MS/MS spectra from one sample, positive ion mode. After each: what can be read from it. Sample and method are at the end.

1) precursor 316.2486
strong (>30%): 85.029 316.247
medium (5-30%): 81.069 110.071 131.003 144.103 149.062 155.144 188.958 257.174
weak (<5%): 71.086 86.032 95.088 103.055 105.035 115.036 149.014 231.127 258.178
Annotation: Level 3: CAR 10:0 | C17H33NO4 | [M+H]+. Branching and the place of the chain on the backbone are not determined. Retention time: 5.0 min.
Peak assignments: 81.069 C6H9+; 85.029 C4H5O2+; 144.103 C7H14NO2+ loss of C10H20O2; 155.144 C10H19O+ loss of C7H15NO3; 316.247 precursor

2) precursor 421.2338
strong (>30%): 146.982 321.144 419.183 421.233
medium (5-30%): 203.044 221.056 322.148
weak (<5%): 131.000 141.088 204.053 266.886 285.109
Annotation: Likely formula C18H39O7P ([M+Na]+, ion C18H39NaO7P+). Estimated probability 0.97. Retention time: 6.8 min.
Candidates for C18H39O7P [M+Na]+, with the chance of each: Tri(butoxyethyl)phosphate, CCCCOCCOP(=O)(OCCOCCCC)OCCOCCCC: 17%; none of these: 83%
Peak assignments: 146.982 C2H5NaO4P+; 203.044 C6H13NaO4P+; 221.056 C6H15NaO5P+; 321.144 C12H27NaO6P+ loss of C6H12O; 421.233 precursor

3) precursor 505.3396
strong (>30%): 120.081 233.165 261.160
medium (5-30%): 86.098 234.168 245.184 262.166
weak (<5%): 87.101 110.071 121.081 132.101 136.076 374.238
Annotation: The ion is C27H45N4O5+. Estimated probability 0.99. Retention time: 4.5 min.
Peak assignments: 86.098 C5H12N+; 120.081 C8H10N+; 136.076 C8H10NO+; 233.165 C14H21N2O+; 261.160 C15H21N2O2+

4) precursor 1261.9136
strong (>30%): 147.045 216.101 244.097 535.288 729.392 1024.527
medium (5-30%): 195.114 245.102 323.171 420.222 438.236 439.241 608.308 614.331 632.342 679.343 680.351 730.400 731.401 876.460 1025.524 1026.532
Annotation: Unknown. Retention time: 4.9 min.

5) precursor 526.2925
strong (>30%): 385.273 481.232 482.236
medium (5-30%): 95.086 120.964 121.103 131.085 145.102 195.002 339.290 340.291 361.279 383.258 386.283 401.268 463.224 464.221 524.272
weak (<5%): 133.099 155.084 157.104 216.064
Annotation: LPE 22:6, C27H44NO7P, [M+H]+; lysophosphatidylethanolamine by its class-specific fragments. Retention time: 6.4 min.
Peak assignments: 95.086 C7H11+; 121.103 C9H13+; 131.085 C10H11+; 145.102 C11H13+; 155.084 C5H16O3P+; 216.064 C5H15NO6P+; 339.290 C21H39O3+ loss of C6H6NO4P; 386.283 C21H41NO3P+ loss of C6H4O4; 463.224 C25H36O6P+ loss of C2H9NO; 464.221 C24H35NO6P+ loss of C3H10O

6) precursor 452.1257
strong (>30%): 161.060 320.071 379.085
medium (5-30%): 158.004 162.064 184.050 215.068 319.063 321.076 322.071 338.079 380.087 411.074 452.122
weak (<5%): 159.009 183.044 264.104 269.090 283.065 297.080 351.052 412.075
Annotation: Not annotated. Retention time: 5.4 min.

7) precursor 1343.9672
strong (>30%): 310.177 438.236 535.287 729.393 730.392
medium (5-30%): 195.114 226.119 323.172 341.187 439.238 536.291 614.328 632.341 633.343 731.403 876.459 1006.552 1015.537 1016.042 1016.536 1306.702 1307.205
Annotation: Not annotated. Retention time: 4.5 min.

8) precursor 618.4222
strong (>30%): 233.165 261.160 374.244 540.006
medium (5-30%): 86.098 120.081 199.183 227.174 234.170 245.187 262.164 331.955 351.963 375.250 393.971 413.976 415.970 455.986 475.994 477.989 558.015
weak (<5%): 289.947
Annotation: Likely formula C33H55N5O6 ([M+H]+, ion C33H56N5O6+). Estimated probability 0.96. Retention time: 4.9 min.
Peak assignments: 86.098 C5H12N+; 120.081 C8H10N+; 233.165 C14H21N2O+; 245.187 C12H25N2O3+; 261.160 C15H21N2O2+; 374.244 C21H32N3O3+

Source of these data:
Sample origin: Homo sapiens
Acquired on: maXis
Study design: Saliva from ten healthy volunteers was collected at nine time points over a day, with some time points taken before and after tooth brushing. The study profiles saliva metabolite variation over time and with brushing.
This injection: extract: methanol; time: time point 5; material: saliva
Study: SEED - Saliva Metabolomics
Keywords: SEED, Saliva
